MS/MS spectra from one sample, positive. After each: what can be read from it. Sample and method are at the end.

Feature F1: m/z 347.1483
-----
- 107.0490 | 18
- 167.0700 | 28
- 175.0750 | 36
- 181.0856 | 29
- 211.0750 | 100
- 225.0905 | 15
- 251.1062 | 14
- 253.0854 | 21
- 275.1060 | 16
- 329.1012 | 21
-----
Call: Ion formula C19H23O6+; adduct and structure open. (p = 0.99). Elutes at 164 s.
Annotated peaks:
m/z 107.0490 C7H7O+
m/z 167.0700 C9H11O3+ (C10H12O3 lost)
m/z 175.0750 C11H11O2+ (C8H12O4 lost)
m/z 181.0856 C10H13O3+ (C9H10O3 lost)
m/z 211.0750 C14H11O2+ (C5H12O4 lost)
m/z 225.0905 C15H13O2+ (C4H10O4 lost)
m/z 251.1062 C17H15O2+ (C2H8O4 lost)
m/z 253.0854 C16H13O3+ (C3H10O3 lost)
m/z 275.1060 C19H15O2+ (H8O4 lost)

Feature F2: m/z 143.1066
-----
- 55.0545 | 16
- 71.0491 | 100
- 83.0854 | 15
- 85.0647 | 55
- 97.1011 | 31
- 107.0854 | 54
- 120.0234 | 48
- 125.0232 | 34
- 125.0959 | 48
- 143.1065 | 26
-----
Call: Ion formula C8H15O2+; adduct and structure open. (p = 1.00). Elutes at 189 s.
Annotated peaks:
m/z 55.0545 C4H7+ (C4H8O2 lost)
m/z 71.0491 C4H7O+ (C4H8O lost)
m/z 83.0854 C6H11+ (C2H4O2 lost)
m/z 85.0647 C5H9O+ (C3H6O lost)
m/z 97.1011 C7H13+ (CH2O2 lost)
m/z 107.0854 C8H11+ (2 H2O lost)
m/z 125.0959 C8H13O+ (H2O lost)
m/z 143.1065 C8H15O2+ precursor

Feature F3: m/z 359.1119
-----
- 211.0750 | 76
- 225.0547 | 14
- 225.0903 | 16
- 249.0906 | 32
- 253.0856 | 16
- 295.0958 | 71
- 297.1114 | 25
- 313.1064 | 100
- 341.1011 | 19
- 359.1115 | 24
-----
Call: Ion formula C19H19O7+; adduct and structure open. (p = 0.99). Elutes at 170 s.
Annotated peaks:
m/z 211.0750 C14H11O2+ (C5H8O5 lost)
m/z 225.0547 C14H9O3+ (C5H10O4 lost)
m/z 225.0903 C15H13O2+ (C4H6O5 lost)
m/z 249.0906 C17H13O2+ (C2H6O5 lost)
m/z 253.0856 C16H13O3+ (C3H6O4 lost)
m/z 295.0958 C18H15O4+ (CH2O2 + H2O lost)
m/z 297.1114 C18H17O4+ (CH2O3 lost)
m/z 313.1064 C18H17O5+ (CH2O2 lost)
m/z 341.1011 C19H17O6+ (H2O lost)
m/z 359.1115 C19H19O7+ precursor

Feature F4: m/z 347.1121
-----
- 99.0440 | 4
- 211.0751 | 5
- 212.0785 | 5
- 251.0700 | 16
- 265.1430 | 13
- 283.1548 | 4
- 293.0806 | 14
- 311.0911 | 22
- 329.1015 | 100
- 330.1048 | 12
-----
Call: Ion C18H19O7+, likely [M+H]+ of C18H18O7; structure open. (p = 0.81). Elutes at 187 s.
Annotated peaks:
m/z 99.0440 C5H7O2+
m/z 211.0751 C14H11O2+ (C4H8O5 lost)
m/z 251.0700 C16H11O3+ (C2H8O4 lost)
m/z 293.0806 C18H13O4+ (3 H2O lost)
m/z 311.0911 C18H15O5+ (2 H2O lost)
m/z 329.1015 C18H17O6+ (H2O lost)

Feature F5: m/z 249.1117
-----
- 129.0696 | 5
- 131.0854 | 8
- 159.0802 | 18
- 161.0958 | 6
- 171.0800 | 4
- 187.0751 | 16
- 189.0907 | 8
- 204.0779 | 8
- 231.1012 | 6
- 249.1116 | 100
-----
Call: Ion formula C14H17O4+; adduct and structure open. (p = 1.00). Elutes at 191 s.
Annotated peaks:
m/z 129.0696 C10H9+ (C4H8O4 lost)
m/z 131.0854 C10H11+ (C4H6O4 lost)
m/z 159.0802 C11H11O+ (C3H6O3 lost)
m/z 161.0958 C11H13O+ (C3H4O3 lost)
m/z 171.0800 C12H11O+ (C2H6O3 lost)
m/z 187.0751 C12H11O2+ (C2H6O2 lost)
m/z 189.0907 C12H13O2+ (C2H4O2 lost)
m/z 204.0779 C12H12O3+•
m/z 231.1012 C14H15O3+ (H2O lost)
m/z 249.1116 C14H17O4+ precursor

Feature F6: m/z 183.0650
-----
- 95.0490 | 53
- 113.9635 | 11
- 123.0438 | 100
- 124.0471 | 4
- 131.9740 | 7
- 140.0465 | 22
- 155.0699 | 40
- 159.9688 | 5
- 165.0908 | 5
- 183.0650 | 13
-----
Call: Ion formula C9H11O4+; adduct and structure open. (p = 1.00). Elutes at 164 s.
Annotated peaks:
m/z 95.0490 C6H7O+ (C3H4O3 lost)
m/z 123.0438 C7H7O2+ (C2H4O2 lost)
m/z 140.0465 C7H8O3+•
m/z 155.0699 C8H11O3+ (CO lost)
m/z 183.0650 C9H11O4+ precursor

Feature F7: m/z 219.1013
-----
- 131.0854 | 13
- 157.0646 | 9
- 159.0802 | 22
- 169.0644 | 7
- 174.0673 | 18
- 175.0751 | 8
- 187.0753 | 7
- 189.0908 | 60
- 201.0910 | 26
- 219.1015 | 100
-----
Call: Ion formula C13H15O3+; adduct and structure open. (p = 1.00). Elutes at 192 s.
Annotated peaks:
m/z 131.0854 C10H11+ (C3H4O3 lost)
m/z 157.0646 C11H9O+ (C2H6O2 lost)
m/z 159.0802 C11H11O+ (C2H4O2 lost)
m/z 169.0644 C12H9O+ (CH6O2 lost)
m/z 174.0673 C11H10O2+•
m/z 175.0751 C11H11O2+ (C2H4O lost)
m/z 187.0753 C12H11O2+ (CH4O lost)
m/z 189.0908 C12H13O2+ (CH2O lost)
m/z 201.0910 C13H13O2+ (H2O lost)
m/z 219.1015 C13H15O3+ precursor

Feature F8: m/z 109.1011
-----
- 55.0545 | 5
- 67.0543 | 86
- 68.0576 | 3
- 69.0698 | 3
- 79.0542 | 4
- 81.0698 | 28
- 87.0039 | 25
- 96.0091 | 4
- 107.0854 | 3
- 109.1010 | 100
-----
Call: Ion formula C8H13+; adduct and structure open. (p = 1.00). Elutes at 194 s.
Annotated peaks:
m/z 55.0545 C4H7+ (C4H6 lost)
m/z 67.0543 C5H7+ (C3H6 lost)
m/z 79.0542 C6H7+ (C2H6 lost)
m/z 81.0698 C6H9+ (C2H4 lost)
m/z 109.1010 C8H13+ precursor

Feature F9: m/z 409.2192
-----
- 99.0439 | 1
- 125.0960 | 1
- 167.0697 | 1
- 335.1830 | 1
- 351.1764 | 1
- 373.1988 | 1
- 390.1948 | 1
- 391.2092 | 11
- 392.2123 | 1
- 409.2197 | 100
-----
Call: Ion C20H34NaO7+, likely [M+Na]+ of C20H34O7; structure open. (p = 0.99). Elutes at 208 s.
Ranked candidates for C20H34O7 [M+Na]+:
Rhodojaponin VI, CC1(O)CC23CC(O)C4(O)C(C(O)C(O)C4(C)C)C(C)(O)C2CCC1C3O 8%
Kalmitoxin I, CC1(O)CC23C(O)C1CCC2C(C)(O)C1CC(O)C(C)(C)C1(O)C(O)C3O 6%
other 86%
Annotated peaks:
m/z 99.0439 C5H7O2+
m/z 125.0960 C8H13O+
m/z 167.0697 C9H11O3+
m/z 335.1830 C17H28NaO5+ (C3H6O2 lost)
m/z 351.1764 C17H28NaO6+ (C3H6O lost)
m/z 391.2092 C20H32NaO6+ (H2O lost)
m/z 409.2197 C20H34NaO7+ precursor

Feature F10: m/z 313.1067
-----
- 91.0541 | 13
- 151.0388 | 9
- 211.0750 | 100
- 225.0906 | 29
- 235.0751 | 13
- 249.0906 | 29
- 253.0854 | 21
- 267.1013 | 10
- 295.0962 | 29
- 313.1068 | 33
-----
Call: Ion formula C18H17O5+; adduct and structure open. (p = 1.00). Elutes at 170 s.
Annotated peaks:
m/z 91.0541 C7H7+
m/z 151.0388 C8H7O3+ (C10H10O2 lost)
m/z 211.0750 C14H11O2+ (C4H6O3 lost)
m/z 225.0906 C15H13O2+ (C3H4O3 lost)
m/z 235.0751 C16H11O2+ (C2H6O3 lost)
m/z 249.0906 C17H13O2+ (CH2O2 + H2O lost)
m/z 253.0854 C16H13O3+ (C2H4O2 lost)
m/z 267.1013 C17H15O3+ (CH2O2 lost)
m/z 295.0962 C18H15O4+ (H2O lost)
m/z 313.1068 C18H17O5+ precursor

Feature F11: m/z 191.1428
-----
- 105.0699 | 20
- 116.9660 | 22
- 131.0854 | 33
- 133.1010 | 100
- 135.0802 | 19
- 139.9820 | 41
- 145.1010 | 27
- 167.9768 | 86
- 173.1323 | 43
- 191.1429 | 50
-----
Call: Ion formula C13H19O+; adduct and structure open. (p = 1.00). Elutes at 178 s.
Annotated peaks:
m/z 105.0699 C8H9+ (C5H10O lost)
m/z 131.0854 C10H11+ (C3H8O lost)
m/z 133.1010 C10H13+ (C3H6O lost)
m/z 135.0802 C9H11O+ (C4H8 lost)
m/z 145.1010 C11H13+ (C2H6O lost)
m/z 173.1323 C13H17+ (H2O lost)
m/z 191.1429 C13H19O+ precursor

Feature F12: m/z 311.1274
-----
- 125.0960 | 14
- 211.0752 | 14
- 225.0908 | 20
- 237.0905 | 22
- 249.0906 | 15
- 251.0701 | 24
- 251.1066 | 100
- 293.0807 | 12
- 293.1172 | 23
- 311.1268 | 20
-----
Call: Ion formula C19H19O4+; adduct and structure open. (p = 1.00). Elutes at 190 s.
Annotated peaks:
m/z 125.0960 C8H13O+ (C11H6O3 lost)
m/z 211.0752 C14H11O2+ (C5H8O2 lost)
m/z 225.0908 C15H13O2+ (C4H6O2 lost)
m/z 237.0905 C16H13O2+ (C3H6O2 lost)
m/z 249.0906 C17H13O2+ (C2H6O2 lost)
m/z 251.0701 C16H11O3+ (C3H8O lost)
m/z 251.1066 C17H15O2+ (C2H4O2 lost)
m/z 293.1172 C19H17O3+ (H2O lost)
m/z 311.1268 C19H19O4+ precursor

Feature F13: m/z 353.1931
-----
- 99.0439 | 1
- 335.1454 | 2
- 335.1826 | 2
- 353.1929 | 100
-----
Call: Ion formula C17H30NaO6+; adduct and structure open. (p = 0.91). Elutes at 167 s.
Annotated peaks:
m/z 99.0439 C5H7O2+
m/z 335.1826 C17H28NaO5+ (H2O lost)
m/z 353.1929 C17H30NaO6+ precursor

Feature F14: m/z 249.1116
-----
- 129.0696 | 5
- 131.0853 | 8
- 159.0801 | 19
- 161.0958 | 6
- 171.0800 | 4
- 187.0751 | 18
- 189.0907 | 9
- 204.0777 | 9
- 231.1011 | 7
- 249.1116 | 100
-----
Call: Ion formula C14H17O4+; adduct and structure open. (p = 1.00). Elutes at 180 s.
Annotated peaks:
m/z 129.0696 C10H9+ (C4H8O4 lost)
m/z 131.0853 C10H11+ (C4H6O4 lost)
m/z 159.0801 C11H11O+ (C3H6O3 lost)
m/z 161.0958 C11H13O+ (C3H4O3 lost)
m/z 171.0800 C12H11O+ (C2H6O3 lost)
m/z 187.0751 C12H11O2+ (C2H6O2 lost)
m/z 189.0907 C12H13O2+ (C2H4O2 lost)
m/z 204.0777 C12H12O3+•
m/z 231.1011 C14H15O3+ (H2O lost)
m/z 249.1116 C14H17O4+ precursor

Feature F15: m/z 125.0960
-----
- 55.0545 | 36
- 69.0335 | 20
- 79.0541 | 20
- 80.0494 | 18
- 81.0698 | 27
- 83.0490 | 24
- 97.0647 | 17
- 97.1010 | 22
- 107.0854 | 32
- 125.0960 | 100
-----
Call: Ion formula C8H13O+; adduct and structure open. Possibly formed in the source. (p = 0.99). Elutes at 177 s.
Annotated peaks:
m/z 55.0545 C4H7+ (C4H6O lost)
m/z 69.0335 C4H5O+ (C4H8 lost)
m/z 79.0541 C6H7+ (C2H6O lost)
m/z 81.0698 C6H9+ (C2H4O lost)
m/z 83.0490 C5H7O+ (C3H6 lost)
m/z 97.0647 C6H9O+ (C2H4 lost)
m/z 97.1010 C7H13+ (CO lost)
m/z 107.0854 C8H11+ (H2O lost)
m/z 125.0960 C8H13O+ precursor

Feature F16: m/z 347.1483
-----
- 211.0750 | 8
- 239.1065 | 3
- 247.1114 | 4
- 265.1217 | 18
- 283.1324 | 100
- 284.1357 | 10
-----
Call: Ion formula C19H23O6+; adduct and structure open. (p = 0.98). Elutes at 193 s.
Annotated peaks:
m/z 211.0750 C14H11O2+ (C5H12O4 lost)
m/z 265.1217 C18H17O2+ (CH6O4 lost)
m/z 283.1324 C18H19O3+ (CH2O2 + H2O lost)

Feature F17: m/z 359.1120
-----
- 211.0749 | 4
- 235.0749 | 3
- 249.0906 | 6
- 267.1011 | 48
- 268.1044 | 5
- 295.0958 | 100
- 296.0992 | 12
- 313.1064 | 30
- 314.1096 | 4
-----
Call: Ion formula C19H19O7+; adduct and structure open. (p = 1.00). Elutes at 203 s.
Annotated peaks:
m/z 211.0749 C14H11O2+ (C5H8O5 lost)
m/z 249.0906 C17H13O2+ (C2H6O5 lost)
m/z 267.1011 C17H15O3+ (C2H4O4 lost)
m/z 295.0958 C18H15O4+ (CH2O2 + H2O lost)
m/z 313.1064 C18H17O5+ (CH2O2 lost)

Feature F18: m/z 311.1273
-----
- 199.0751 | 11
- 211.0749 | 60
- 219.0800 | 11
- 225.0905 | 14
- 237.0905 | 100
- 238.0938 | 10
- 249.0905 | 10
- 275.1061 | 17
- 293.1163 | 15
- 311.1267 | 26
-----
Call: Ion formula C19H19O4+; adduct and structure open. (p = 1.00). Elutes at 203 s.
Annotated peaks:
m/z 199.0751 C13H11O2+ (C6H8O2 lost)
m/z 211.0749 C14H11O2+ (C5H8O2 lost)
m/z 219.0800 C16H11O+ (C3H8O3 lost)
m/z 225.0905 C15H13O2+ (C4H6O2 lost)
m/z 237.0905 C16H13O2+ (C3H6O2 lost)
m/z 249.0905 C17H13O2+ (C2H6O2 lost)
m/z 275.1061 C19H15O2+ (2 H2O lost)
m/z 293.1163 C19H17O3+ (H2O lost)
m/z 311.1267 C19H19O4+ precursor

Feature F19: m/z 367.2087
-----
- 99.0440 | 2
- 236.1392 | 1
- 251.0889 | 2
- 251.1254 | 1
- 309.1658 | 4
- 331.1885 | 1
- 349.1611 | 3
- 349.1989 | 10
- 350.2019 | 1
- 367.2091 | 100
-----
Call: Ion C18H32NaO6+, likely [M+Na]+ of C18H32O6; structure open. (p = 0.94). Elutes at 196 s.
Annotated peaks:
m/z 99.0440 C5H7O2+
m/z 251.0889 C11H16NaO5+ (C7H16O lost)
m/z 251.1254 C12H20NaO4+ (C6H12O2 lost)
m/z 309.1658 C15H26NaO5+ (C3H6O lost)
m/z 349.1989 C18H30NaO5+ (H2O lost)
m/z 367.2091 C18H32NaO6+ precursor

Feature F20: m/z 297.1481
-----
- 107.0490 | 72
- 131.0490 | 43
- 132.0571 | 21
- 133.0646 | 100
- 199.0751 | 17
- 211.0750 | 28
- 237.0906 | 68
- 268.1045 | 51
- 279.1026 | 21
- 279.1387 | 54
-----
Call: Ion formula C19H21O3+; adduct and structure open. (p = 1.00). Elutes at 204 s.
Annotated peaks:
m/z 107.0490 C7H7O+ (C12H14O2 lost)
m/z 131.0490 C9H7O+ (C10H14O2 lost)
m/z 132.0571 C9H8O+•
m/z 133.0646 C9H9O+ (C10H12O2 lost)
m/z 199.0751 C13H11O2+ (C6H10O lost)
m/z 211.0750 C14H11O2+ (C5H10O lost)
m/z 237.0906 C16H13O2+ (C3H8O lost)

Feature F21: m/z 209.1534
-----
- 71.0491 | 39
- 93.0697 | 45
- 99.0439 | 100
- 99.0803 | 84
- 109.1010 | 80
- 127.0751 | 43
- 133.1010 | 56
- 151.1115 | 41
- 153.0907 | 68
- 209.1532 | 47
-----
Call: Ion formula C13H21O2+; adduct and structure open. (p = 1.00). Elutes at 170 s.
Annotated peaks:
m/z 71.0491 C4H7O+ (C9H14O lost)
m/z 93.0697 C7H9+ (C6H12O2 lost)
m/z 99.0439 C5H7O2+ (C8H14 lost)
m/z 99.0803 C6H11O+ (C7H10O lost)
m/z 109.1010 C8H13+ (C5H8O2 lost)
m/z 127.0751 C7H11O2+ (C6H10 lost)
m/z 133.1010 C10H13+ (C3H8O2 lost)
m/z 151.1115 C10H15O+ (C3H6O lost)
m/z 153.0907 C9H13O2+ (C4H8 lost)
m/z 209.1532 C13H21O2+ precursor

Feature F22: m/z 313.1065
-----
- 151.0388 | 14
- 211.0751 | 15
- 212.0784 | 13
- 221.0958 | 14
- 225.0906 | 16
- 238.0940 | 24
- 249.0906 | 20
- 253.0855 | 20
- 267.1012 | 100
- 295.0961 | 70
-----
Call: Ion formula C18H17O5+; adduct and structure open. (p = 1.00) Possibly an in-source product of F17. Elutes at 203 s.
Annotated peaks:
m/z 151.0388 C8H7O3+ (C10H10O2 lost)
m/z 211.0751 C14H11O2+ (C4H6O3 lost)
m/z 221.0958 C16H13O+ (C2H4O4 lost)
m/z 225.0906 C15H13O2+ (C3H4O3 lost)
m/z 249.0906 C17H13O2+ (CH2O2 + H2O lost)
m/z 253.0855 C16H13O3+ (C2H4O2 lost)
m/z 267.1012 C17H15O3+ (CH2O2 lost)
m/z 295.0961 C18H15O4+ (H2O lost)

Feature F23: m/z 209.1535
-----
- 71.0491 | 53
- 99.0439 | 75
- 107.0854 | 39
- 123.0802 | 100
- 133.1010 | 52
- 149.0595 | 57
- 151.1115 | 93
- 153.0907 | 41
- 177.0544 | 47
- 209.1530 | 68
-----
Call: Ion formula C13H21O2+; adduct and structure open. (p = 1.00). Elutes at 192 s.
Annotated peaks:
m/z 71.0491 C4H7O+ (C9H14O lost)
m/z 99.0439 C5H7O2+ (C8H14 lost)
m/z 107.0854 C8H11+ (C5H10O2 lost)
m/z 123.0802 C8H11O+ (C5H10O lost)
m/z 133.1010 C10H13+ (C3H8O2 lost)
m/z 151.1115 C10H15O+ (C3H6O lost)
m/z 153.0907 C9H13O2+ (C4H8 lost)
m/z 209.1530 C13H21O2+ precursor

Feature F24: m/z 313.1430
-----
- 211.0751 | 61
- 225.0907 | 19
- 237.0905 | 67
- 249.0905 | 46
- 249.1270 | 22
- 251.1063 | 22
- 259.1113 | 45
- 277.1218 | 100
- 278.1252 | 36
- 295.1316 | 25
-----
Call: Ion formula C19H21O4+; adduct and structure open. (p = 1.00). Elutes at 193 s.
Annotated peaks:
m/z 211.0751 C14H11O2+ (C5H10O2 lost)
m/z 225.0907 C15H13O2+ (C4H8O2 lost)
m/z 237.0905 C16H13O2+ (C3H8O2 lost)
m/z 249.0905 C17H13O2+ (C2H8O2 lost)
m/z 249.1270 C18H17O+ (CH2O2 + H2O lost)
m/z 251.1063 C17H15O2+ (C2H6O2 lost)
m/z 259.1113 C19H15O+ (3 H2O lost)
m/z 277.1218 C19H17O2+ (2 H2O lost)
m/z 295.1316 C19H19O3+ (H2O lost)

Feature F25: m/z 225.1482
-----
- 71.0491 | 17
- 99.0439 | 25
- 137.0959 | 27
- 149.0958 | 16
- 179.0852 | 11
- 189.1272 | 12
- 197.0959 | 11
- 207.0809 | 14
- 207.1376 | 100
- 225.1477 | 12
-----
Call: Ion formula C13H21O3+; adduct and structure open. (p = 1.00). Elutes at 205 s.
Annotated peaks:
m/z 71.0491 C4H7O+ (C9H14O2 lost)
m/z 99.0439 C5H7O2+ (C8H14O lost)
m/z 137.0959 C9H13O+ (C4H8O2 lost)
m/z 149.0958 C10H13O+ (C3H8O2 lost)
m/z 189.1272 C13H17O+ (2 H2O lost)
m/z 207.1376 C13H19O2+ (H2O lost)
m/z 225.1477 C13H21O3+ precursor

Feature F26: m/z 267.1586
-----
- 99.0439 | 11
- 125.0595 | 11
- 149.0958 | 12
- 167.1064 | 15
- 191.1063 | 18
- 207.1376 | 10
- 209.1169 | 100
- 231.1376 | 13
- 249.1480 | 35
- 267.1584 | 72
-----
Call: Ion formula C15H23O4+; adduct and structure open. (p = 1.00). Elutes at 208 s.
Annotated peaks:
m/z 99.0439 C5H7O2+ (C10H16O2 lost)
m/z 125.0595 C7H9O2+ (C8H14O2 lost)
m/z 149.0958 C10H13O+ (C5H10O3 lost)
m/z 167.1064 C10H15O2+ (C5H8O2 lost)
m/z 191.1063 C12H15O2+ (C3H8O2 lost)
m/z 207.1376 C13H19O2+ (C2H4O2 lost)
m/z 209.1169 C12H17O3+ (C3H6O lost)
m/z 231.1376 C15H19O2+ (2 H2O lost)
m/z 249.1480 C15H21O3+ (H2O lost)
m/z 267.1584 C15H23O4+ precursor

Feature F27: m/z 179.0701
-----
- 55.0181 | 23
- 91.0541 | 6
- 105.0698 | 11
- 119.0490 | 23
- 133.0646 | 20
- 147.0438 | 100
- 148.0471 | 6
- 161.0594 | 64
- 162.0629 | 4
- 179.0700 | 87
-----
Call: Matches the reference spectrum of Coniferyl aldehyde. Formula C10H10O3, ion [M+H]+, structure COc1cc(C=CC=O)ccc1O. A positional isomer or stereoisomer could give the same spectrum. Class: Benzenoids > Phenols. Elutes at 196 s.
Annotated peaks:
m/z 55.0181 C3H3O+ (C7H8O2 lost)
m/z 91.0541 C7H7+ benzyl/tropylium
m/z 105.0698 C8H9+ (C2H2O3 lost)
m/z 119.0490 C8H7O+ (C2H4O2 lost)
m/z 133.0646 C9H9O+ (CH2O2 lost)
m/z 147.0438 C9H7O2+ coumaroyl acylium
m/z 161.0594 C10H9O2+ (H2O lost)
m/z 179.0700 C10H11O3+ precursor

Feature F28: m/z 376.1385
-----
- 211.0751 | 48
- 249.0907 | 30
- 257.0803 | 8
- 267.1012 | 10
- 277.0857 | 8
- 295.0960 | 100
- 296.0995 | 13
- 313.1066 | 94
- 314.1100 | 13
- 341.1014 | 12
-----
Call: Ion C19H22NO7+, likely [M+NH4]+ of C19H18O7; structure open. (p = 0.99). Elutes at 193 s.
Annotated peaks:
m/z 211.0751 C14H11O2+ (C5H11NO5 lost)
m/z 249.0907 C17H13O2+ (C2H9NO5 lost)
m/z 257.0803 C15H13O4+ (C4H9NO3 lost)
m/z 267.1012 C17H15O3+ (C2H7NO4 lost)
m/z 277.0857 C18H13O3+ (CH9NO4 lost)
m/z 295.0960 C18H15O4+ (CH7NO3 lost)
m/z 313.1066 C18H17O5+ (CH5NO2 lost)
m/z 341.1014 C19H17O6+ (H2O + NH3 lost)

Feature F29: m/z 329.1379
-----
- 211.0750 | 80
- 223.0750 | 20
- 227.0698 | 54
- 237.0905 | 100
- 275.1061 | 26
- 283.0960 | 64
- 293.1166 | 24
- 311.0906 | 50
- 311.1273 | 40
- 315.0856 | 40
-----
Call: Ion formula C19H21O5+; adduct and structure open. (p = 1.00). Elutes at 212 s.
Annotated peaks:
m/z 211.0750 C14H11O2+ (C5H10O3 lost)
m/z 223.0750 C15H11O2+ (C4H10O3 lost)
m/z 227.0698 C14H11O3+ (C5H10O2 lost)
m/z 237.0905 C16H13O2+ (C3H8O3 lost)
m/z 275.1061 C19H15O2+ (3 H2O lost)
m/z 283.0960 C17H15O4+ (C2H6O lost)
m/z 293.1166 C19H17O3+ (2 H2O lost)
m/z 311.1273 C19H19O4+ (H2O lost)

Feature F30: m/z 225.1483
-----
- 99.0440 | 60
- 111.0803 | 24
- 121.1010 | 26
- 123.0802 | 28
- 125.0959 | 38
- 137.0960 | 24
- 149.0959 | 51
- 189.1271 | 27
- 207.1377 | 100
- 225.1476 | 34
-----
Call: Ion C13H21O3+, likely [M+H]+ of C13H20O3; structure open. (p = 0.90). Elutes at 189 s.
Annotated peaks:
m/z 99.0440 C5H7O2+ (C8H14O lost)
m/z 111.0803 C7H11O+ (C6H10O2 lost)
m/z 121.1010 C9H13+ (C4H8O3 lost)
m/z 123.0802 C8H11O+ (C5H10O2 lost)
m/z 125.0959 C8H13O+ (C5H8O2 lost)
m/z 137.0960 C9H13O+ (C4H8O2 lost)
m/z 149.0959 C10H13O+ (C3H8O2 lost)
m/z 189.1271 C13H17O+ (2 H2O lost)
m/z 207.1377 C13H19O2+ (H2O lost)
m/z 225.1476 C13H21O3+ precursor

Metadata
Mass spectrometer: Q Exactive
This injection: method: C18 positive ESI Q Exactive Plus; run type: blank
Project: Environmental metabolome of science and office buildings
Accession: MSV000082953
